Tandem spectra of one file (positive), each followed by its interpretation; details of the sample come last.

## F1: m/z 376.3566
376.359 100 C25H46NO+ (precursor)
91.054 46 C7H7+
357.281 26
284.295 24 C18H38NO+ loss of C7H8
358.283 23
58.065 21 C3H8N+
81.070 11 C6H9+
149.133 6 C11H17+
95.085 6 C7H11+
135.117 5 C10H15+
107.086 5 C8H11+
284.262 5
201.165 5 C15H21+ loss of C10H25NO
339.270 5
161.133 5 C12H17+
109.102 4 C8H13+
121.101 3 C9H13+
215.180 3
147.116 3 C11H15+
229.196 3
79.054 3 C6H7+
347.898 3
162.136 3
195.137 3
119.085 3 C9H11+
310.693 3
133.101 3 C10H13+
106.908 3
Composition C25H46NO+; not identified further. (p = 0.98). Eluted at 339 s.

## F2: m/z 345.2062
203.106 100 C13H15O2+ loss of C8H14O2
345.206 90 C21H29O4+ (precursor)
285.183 19 C19H25O2+ loss of C2H4O2
243.138 17 C16H19O2+ loss of C5H10O2
243.174 14 C17H23O+ loss of C4H6O3
95.085 5 C7H11+
229.122 5 C15H17O2+ loss of C6H12O2
215.108 5
204.111 4
109.102 4
198.216 4
254.898 4
C21H29O4+; most likely C21H28O4 as [M+H]+. No structure assigned. Class: Prenol lipids. (p = 0.98). Eluted at 340 s.
Ranked candidates for C21H28O4 [M+H]+: COC(=O)C1(C)CCCC2(C)c3cc(O)c(C(C)C)cc3C(=O)CC12: 13%; COC(=O)C1(C)CCCC2(C)c3cc(OC)c(C(C)=O)cc3CCC12: 10%; COC(=O)C1(C)CCCC2(C)c3ccc(C(C)C)cc3OC(=O)CC12: 5%; other: 72%

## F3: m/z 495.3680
165.091 100 C10H13O2+
149.096 51 C10H13O+
81.070 29 C6H9+
109.101 28 C8H13+
449.257 22
95.086 13 C7H11+
478.283 11
205.121 11 C13H17O2+
423.329 10
135.117 9 C10H15+
69.070 8 C5H9+
123.117 8 C9H15+
441.337 8 C29H45O3+ loss of 3 H2O
447.350 7
231.138 7 C15H19O2+
107.086 7 C8H11+
287.200 7
133.101 7 C10H13+
121.101 7 C9H13+
93.070 6 C7H9+
177.091 6 C11H13O2+
85.064 6 C5H9O+
166.095 6
133.954 6
94.009 6
149.133 5 C11H17+
52.056 5
50.931 4
C29H51O6+; most likely C29H50O6 as [M+H]+. No structure assigned. Class: Prenol lipids. (p = 0.94). Eluted at 340 s.

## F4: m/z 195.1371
135.117 100 C10H15+ loss of C2H4O2
81.070 67 C6H9+ loss of C6H10O2
135.044 64
177.128 34 C12H17O+ loss of H2O
113.964 29
131.974 24
93.070 23 C7H9+ loss of C5H10O2
195.138 20 C12H19O2+ (precursor)
58.066 20
95.086 19 C7H11+ loss of C5H8O2
107.086 17 C8H11+ loss of C4H8O2
159.117 15 C12H15+ loss of 2 H2O
149.132 13 C11H17+ loss of CH2O2
133.101 13 C10H13+ loss of C2H6O2
136.047 10
79.054 8 C6H7+ loss of C6H12O2
135.080 7 C9H11O+ loss of C3H8O
101.060 7 C5H9O2+ loss of C7H10
72.937 5
149.962 5
121.101 5 C9H13+ loss of C3H6O2
167.070 5
121.065 5 C8H9O+ loss of C4H10O
55.055 5 C4H7+ loss of C8H12O2
136.120 3
83.049 3
69.070 2
107.049 2
C12H19O2+; most likely C12H18O2 as [M+H]+. No structure assigned. Class: Lactones. (p = 0.95). Eluted at 342 s.

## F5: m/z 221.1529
161.132 100 C12H17+ loss of C2H4O2
221.154 72 C14H21O2+ (precursor)
203.143 36 C14H19O+ loss of H2O
107.086 30 C8H11+ loss of C6H10O2
175.148 20 C13H19+ loss of CH2O2
159.117 20 C12H15+ loss of C2H6O2
119.086 17 C9H11+ loss of C5H10O2
93.070 16 C7H9+ loss of C7H12O2
105.070 16 C8H9+ loss of C6H12O2
185.133 15 C14H17+ loss of 2 H2O
81.070 11 C6H9+ loss of C8H12O2
165.091 11 C10H13O2+ loss of C4H8
95.085 10 C7H11+ loss of C7H10O2
133.101 8 C10H13+ loss of C4H8O2
161.096 5 C11H13O+ loss of C3H8O
121.101 4
147.081 4
91.054 4
109.065 4
55.055 3
133.065 3
162.136 3
175.112 3
143.086 3
202.166 3
147.117 3
79.054 2
127.075 2
C14H21O2+; most likely C14H20O2 as [M+H]+. No structure assigned. (p = 0.86). Eluted at 342 s.

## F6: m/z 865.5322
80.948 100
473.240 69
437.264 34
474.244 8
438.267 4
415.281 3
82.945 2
No annotation. Eluted at 343 s.

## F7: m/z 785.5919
357.279 100 C24H37O2+
339.268 12 C24H35O+
358.282 11
215.179 7 C16H23+
135.117 5 C10H15+
321.257 5 C24H33+
221.154 5 C14H21O2+
195.138 5 C12H19O2+
161.132 4 C12H17+
149.133 4 C11H17+
81.070 4 C6H9+
247.169 4 C16H23O2+
175.148 4 C13H19+
243.210 4
147.117 4
121.101 4
95.085 4
229.195 4
163.148 3
189.164 3
109.101 3
275.200 3
261.185 3
107.085 3
181.122 3
203.179 2
201.164 2
133.101 2
Composition C48H81O8+; not identified further. Class: Steroids and steroid derivatives. (p = 1.00). Eluted at 343 s.
Ranked candidates for C24H40O4 [2M+H]+: Deoxycholic acid, CC(CCC(=O)O)C1CCC2C3CCC4CC(O)CCC4(C)C3CC(O)C12C: 30%; ChenoDeoxyCholic acid, CC(CCC(=O)O)C1CCC2C3C(O)CC4CC(O)CCC4(C)C3CCC12C: 13%; Hyodeoxycholic acid, CC(CCC(=O)O)C1CCC2C3CC(O)C4CC(O)CCC4(C)C3CCC12C: 5%; CC(CCC(=O)O)C1CCC2C3CCC4CC(O)CCC4(C)C3C(O)CC12C: 4%; 1beta,3alpha-Dihydroxy-5beta-cholan-24-oic Acid, CC(CCC(=O)O)C1CCC2C3CCC4CC(O)CC(O)C4(C)C3CCC12C: 3%; other: 45%

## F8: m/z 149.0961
149.096 100 C10H13O+ (precursor)
121.101 16 C9H13+ loss of CO
93.070 11 C7H9+ loss of C3H4O
105.070 6 C8H9+ loss of C2H4O
105.033 3 C7H5O+ loss of C3H8
79.054 3 C6H7+ loss of C4H6O
91.054 3 C7H7+ loss of C3H6O
119.085 1 C9H11+ loss of CH2O
123.080 1 C8H11O+ loss of C2H2
122.104 1
122.019 1
95.049 1
Composition C10H13O+; not identified further. (p = 1.00). Eluted at 344 s.

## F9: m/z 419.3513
85.065 100 C5H9O+
273.221 99 C19H29O+ loss of C8H18O2
109.101 80 C8H13+
383.331 56 C27H43O+ loss of 2 H2O
161.133 55 C12H17+
401.343 47 C27H45O2+ loss of H2O
255.210 40
95.085 33 C7H11+
147.117 30 C11H15+
81.070 29 C6H9+
285.259 26 C21H33+ loss of C6H14O3
67.055 24 C5H7+
135.117 17 C10H15+
99.080 15 C6H11O+
241.195 15
119.086 14 C9H11+
107.085 13 C8H11+
121.101 13 C9H13+
173.133 12 C13H17+
123.117 12 C9H15+
384.332 12
365.320 9 C27H41+ loss of 3 H2O
149.133 9 C11H17+
201.164 9 C15H21+
189.164 9 C14H21+
301.251 9
145.102 8 C11H13+
203.180 8 C15H23+
Composition C27H47O3+; not identified further. Class: Steroids and steroid derivatives. (p = 1.00). Eluted at 345 s.

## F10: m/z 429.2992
429.300 100 C27H41O4+ (precursor)
411.288 80 C27H39O3+ loss of H2O
393.277 46 C27H37O2+ loss of 2 H2O
313.215 37 C21H29O2+ loss of C6H12O2
151.076 31 C9H11O2+
201.128 30 C14H17O+
215.143 29 C15H19O+
109.101 27 C8H13+
245.154 27 C16H21O2+ loss of C11H20O2
149.096 24 C10H13O+
95.086 23 C7H11+
285.184 23 C19H25O2+ loss of C8H16O2
233.154 23 C15H21O2+ loss of C12H20O2
287.200 23 C19H27O2+ loss of C8H14O2
161.132 22 C12H17+
107.085 12 C8H11+
81.070 12 C6H9+
175.112 12 C12H15O+
383.293 12 C26H39O2+ loss of CH2O2
159.080 11 C11H11O+
173.097 10 C12H13O+
69.070 9 C5H9+
121.101 9 C9H13+
227.143 8 C16H19O+
199.150 8
187.147 8 C14H19+
135.080 8 C9H11O+
175.148 7 C13H19+
Composition C27H41O4+; not identified further. (p = 0.96). Eluted at 345 s.

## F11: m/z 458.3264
458.328 100 C28H44NO4+ (precursor)
440.315 38 C28H42NO3+ loss of H2O
149.096 29 C10H13O+
109.101 16 C8H13+
107.085 15 C8H11+
95.086 15 C7H11+
119.085 9 C9H11+
286.245 9
123.117 9 C9H15+
187.148 8 C14H19+
441.334 8
147.117 8 C11H15+
121.101 8 C9H13+
135.116 7 C10H15+
422.306 7 C28H40NO2+ loss of 2 H2O
145.101 7 C11H13+
285.241 6 C17H33O3+ loss of C11H11NO
187.112 6 C13H15O+
173.133 5 C13H17+
163.148 5 C12H19+
159.116 5 C12H15+
439.318 5
133.101 5 C10H13+
105.069 5 C8H9+
239.179 5 C18H23+
161.132 5 C12H17+
81.070 5 C6H9+
115.981 4
Composition C28H44NO4+; not identified further. (p = 0.99). Eluted at 347 s.

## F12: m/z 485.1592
297.075 100 C17H13O5+ loss of C12H12O2
391.117 95 C23H19O6+ loss of C6H6O
195.029 79 C9H7O5+
379.118 67 C22H19O6+ loss of C7H6O
285.074 48 C16H13O5+
271.060 45 C15H11O5+
107.049 44 C7H7O+
183.029 26 C8H7O5+
165.018 26 C8H5O4+
177.018 23 C9H5O4+
121.065 22 C8H9O+
273.075 17 C15H13O5+
289.070 16 C15H13O6+ loss of C14H12O
467.313 10
299.256 8
187.111 7 C13H15O+
380.120 6
298.078 6
119.085 6 C9H11+
95.085 5 C7H11+
88.039 5
216.856 5
323.726 5
80.097 4
C29H25O7+; most likely C29H24O7 as [M+H]+. No structure assigned. Class: Diarylheptanoids. (p = 0.99). Eluted at 348 s.

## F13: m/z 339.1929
321.182 100 C20H26NaO2+ loss of H2O
339.193 19 C20H28NaO3+ (precursor)
322.186 11
321.258 2
C20H28NaO3+; most likely C20H28O3 as [M+Na]+. No structure assigned. (p = 0.91). Eluted at 349 s.
Ranked candidates for C20H28O3 [M+Na]+: CC(C)(O)c1ccc2c(c1)CCC1C(C)(C(=O)O)CCCC21C: 46%; CC(C)c1ccc2c(c1)C(O)CC1C(C)(C(=O)O)CCCC21C: 10%; other: 44%

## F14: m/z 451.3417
415.321 100 C27H43O3+ loss of 2 H2O
175.148 70 C13H19+
397.311 59 C27H41O2+ loss of 3 H2O
187.148 27 C14H19+
221.154 26 C14H21O2+
81.070 22 C6H9+
371.332 22 C26H43O+ loss of CH4O4
95.086 21 C7H11+
379.299 20 C27H39O+ loss of H8O4
185.133 19 C14H17+
203.143 19 C14H19O+
297.242 19 C18H33O3+ loss of C9H14O2
109.101 19 C8H13+
213.164 18 C16H21+
107.086 16 C8H11+
231.174 16 C16H23O+
83.086 15 C6H11+
93.070 14 C7H9+
119.085 14 C9H11+
159.117 14 C12H15+
133.101 13 C10H13+
149.133 13 C11H17+
69.070 13 C5H9+
71.086 11 C5H11+
121.101 8 C9H13+
131.086 8 C10H11+
147.117 7 C11H15+
161.133 7 C12H17+
Composition C27H47O5+; not identified further. (p = 0.99). Eluted at 350 s.

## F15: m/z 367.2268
173.096 100 C12H13O+ loss of C12H18O2
367.226 48 C24H31O3+ (precursor)
225.128 23 C16H17O+ loss of C8H14O2
171.080 22 C12H11O+ loss of C12H20O2
199.112 17 C14H15O+ loss of C10H16O2
121.101 15 C9H13+
349.215 14 C24H29O2+ loss of H2O
331.207 14 C24H27O+ loss of 2 H2O
90.977 8
85.065 7 C5H9O+
213.127 7 C15H17O+ loss of C9H14O2
253.158 7 C18H21O+ loss of C6H10O2
119.086 6 C9H11+
163.111 6 C11H15O+
145.101 5 C11H13+
181.123 5 C11H17O2+ loss of C13H14O
81.070 5 C6H9+
332.211 4
95.086 4 C7H11+
239.141 4
337.889 4
67.055 4
286.215 4
211.111 4
185.096 4
123.080 3
79.897 3
55.055 3
Composition C24H31O3+; not identified further. (p = 1.00). Eluted at 356 s.

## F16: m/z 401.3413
383.331 100 C27H43O+ loss of H2O
401.342 28 C27H45O2+ (precursor)
95.085 23 C7H11+
147.117 20 C11H15+
145.101 18 C11H13+
159.117 18 C12H15+
81.070 17 C6H9+
255.211 15 C19H27+ loss of C8H18O2
109.101 15 C8H13+
69.070 14 C5H9+
384.336 14
213.164 13 C16H21+ loss of C11H24O2
107.085 13 C8H11+
161.132 12 C12H17+
133.101 12 C10H13+
253.195 11
201.163 11 C15H21+
275.237 11 C19H31O+ loss of C8H14O
119.085 11 C9H11+
135.117 10 C10H15+
121.101 9 C9H13+
227.179 9 C17H23+ loss of C10H22O2
173.133 9 C13H17+
105.070 8 C8H9+
215.180 8 C16H23+ loss of C11H22O2
199.148 8 C15H19+
131.085 7 C10H11+
123.117 5 C9H15+
Composition C27H45O2+; not identified further. (p = 1.00). Eluted at 357 s.

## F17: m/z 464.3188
75.027 100 C3H7S+
446.309 99 C27H44NO2S+ loss of H2O
149.096 57 C10H13O+
92.053 33 C3H10NS+
428.298 28 C27H42NOS+ loss of 2 H2O
337.252 26 C24H33O+ loss of C3H13NO2S
398.308 11
150.100 10
174.095 6 C8H16NOS+
213.163 6 C16H21+
447.312 6
159.117 5 C12H15+
355.264 5 C24H35O2+ loss of C3H11NOS
107.086 5 C8H11+
109.101 4 C8H13+
121.101 4 C9H13+
319.241 4 C24H31+ loss of C3H15NO3S
81.070 4
211.148 4
227.180 4
189.127 3
147.117 3
229.161 3
119.098 3
95.085 3
161.097 3
286.294 3
182.113 2
C27H46NO3S+ fits the precursor and fragments; [M+H]+ of C27H45NO3S. Structure not assigned. Eluted at 357 s.

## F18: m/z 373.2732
149.096 100 C10H13O+
355.263 24 C24H35O2+ loss of H2O
373.274 10 C24H37O3+ (precursor)
337.255 10
107.086 8 C8H11+
109.101 6 C8H13+
267.735 6
153.995 5
Composition C24H37O3+; not identified further. (p = 0.99). Eluted at 358 s.

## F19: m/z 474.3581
456.347 100 C29H46NO3+ loss of H2O
474.357 34 C29H48NO4+ (precursor)
457.351 13
371.282 9
109.101 8 C8H13+
84.081 7 C5H10N+
439.319 7 C29H43O3+ loss of H2O + NH3
159.117 6 C12H15+
119.085 4 C9H11+
149.096 4 C10H13O+
95.085 4
133.101 4
355.262 3
180.139 3
165.091 3
135.117 3
189.128 3
147.117 3
123.117 3
438.759 2
107.086 2
93.070 2
137.096 2
138.091 2
Composition C29H48NO4+; not identified further. (p = 0.97). Eluted at 359 s.

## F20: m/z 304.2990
304.299 100 C21H38N+ (precursor)
91.054 49 C7H7+
212.237 27 C14H30N+ loss of C7H8
58.066 16 C3H8N+
92.057 2
213.241 2
180.102 1
[M]+ of C21H38N: Benzododecinium, CCCCCCCCCCCC[N+](C)(C)Cc1ccccc1, or an isomer much like it. (p = 0.97). Eluted at 361 s.
Ranked candidates for C21H38N [M]+: Benzododecinium, CCCCCCCCCCCC[N+](C)(C)Cc1ccccc1: 97%; other: 3%

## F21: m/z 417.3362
399.326 100 C27H43O2+ loss of H2O
417.336 86 C27H45O3+ (precursor)
95.086 33 C7H11+
175.112 30 C12H15O+
381.316 25 C27H41O+ loss of 2 H2O
109.101 22 C8H13+
81.070 17 C6H9+
400.330 15
69.070 15 C5H9+
149.132 12 C11H17+
121.101 11 C9H13+
135.117 10 C10H15+
107.086 10 C8H11+
123.117 10 C9H15+
147.117 10 C11H15+
133.101 8 C10H13+
177.127 7 C12H17O+
157.101 7 C12H13+
159.117 7 C12H15+
67.055 7 C5H7+
97.101 7 C7H13+
145.101 7 C11H13+
269.190 6
161.096 6 C11H13O+
161.132 6 C12H17+
83.086 5 C6H11+
353.322 5 C26H41+ loss of CH2O2 + H2O
363.303 5 C27H39+ loss of 3 H2O
C27H45O3+; most likely C27H44O3 as [M+H]+. No structure assigned. Class: Steroids and steroid derivatives. (p = 0.78). Eluted at 361 s.
Ranked candidates for C27H44O3 [M+H]+: 3beta,26-dihydroxycholest-5-en-7-one, CC(CO)CCCC(C)C1CCC2C3C(=O)C=C4CC(O)CCC4(C)C3CCC12C: 12%; 7-keto-25-hydroxycholesterol, CC(CCCC(C)(C)O)C1CCC2C3C(=O)C=C4CC(O)CCC4(C)C3CCC12C: 4%; CC(CCC(C)(C)O)C1CCC2C3C(=O)C=C4CC(C)(O)CCC4(C)C3CCC12C: 3%; other: 81%

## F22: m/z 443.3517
149.096 100 C10H13O+
425.344 18 C29H45O2+ loss of H2O
123.117 12 C9H15+
95.086 11 C7H11+
109.101 9 C8H13+
165.091 9 C10H13O2+
85.029 9 C4H5O2+
121.101 4
255.211 4
69.070 4
81.070 3
93.070 3
83.086 3
107.086 3
150.099 3
232.929 3
247.168 3
105.070 3
161.132 3
135.116 3
159.118 3
119.085 3
131.085 2
125.097 2
147.116 2
56.959 2
Composition C29H47O3+; not identified further. Class: Prenol lipids. (p = 0.99). Eluted at 361 s.

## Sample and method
Species: Rattus norvegicus
MS platform: maXis
This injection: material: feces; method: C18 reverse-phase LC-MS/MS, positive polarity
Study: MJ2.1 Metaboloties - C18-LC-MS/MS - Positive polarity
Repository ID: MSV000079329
